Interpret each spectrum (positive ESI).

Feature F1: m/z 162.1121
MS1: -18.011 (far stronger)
strong (>30%): 162.1132 [C7H16NO3+ precursor] 103.0395 [C4H7O3+] 60.0812 [C3H10N+]
medium (5-30%): 85.0286 [C4H5O2+] 74.0724 102.0917 [C5H12NO+] 58.0656 [C3H8N+] 75.0759 121.0816 57.0340 [C3H5O+] 89.0384 74.0786 116.1482
Interpretation: [M+H]+ of C7H15NO3. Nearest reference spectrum Carnitine, C[N+](C)(C)CC(O)CC(=O)[O-]; the fit is partial, so an isomer is as likely. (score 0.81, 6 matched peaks). RT 612 s. Energy setting: 53.

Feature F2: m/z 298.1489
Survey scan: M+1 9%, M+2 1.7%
strong (>30%): 72.0811 [C4H10N+] 55.0548 [C4H7+]
medium (5-30%): 118.0867 [C5H12NO2+] 57.0578
weak (<5%): 56.0500 59.0496 53.0391
Interpretation: Formula only (level 4): ion C11H24NO8+; adduct uncertain. RT 576 s. Energy setting: 53.

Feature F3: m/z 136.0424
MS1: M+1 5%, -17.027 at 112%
strong (>30%): 119.0167 [C4H7O2S+] 91.0543 73.0286 [C3H5O2+] 77.0058 [C2H5OS+]
medium (5-30%): 74.9902 [C2H3OS+] 119.0499 55.0182 [C3H3O+] 62.9685 65.0391 59.9806
Interpretation: The ion is C4H10NO2S+. Class: Carboxylic acids and derivatives. (p = 1.00). RT 583 s. Energy setting: 53.

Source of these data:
Species: Rattus norvegicus
Acquired on: Thermo Q Exactive Orbitrap
Run details: dose: 15 mg/kg/day; time: 3 weeks treatment; health: chronic social isolation (depression model); treatment: fluoxetine; material: serum; chromatography: HILIC; SeQuant ZIC-HILIC (150 x 2.1mm,5um)
Title: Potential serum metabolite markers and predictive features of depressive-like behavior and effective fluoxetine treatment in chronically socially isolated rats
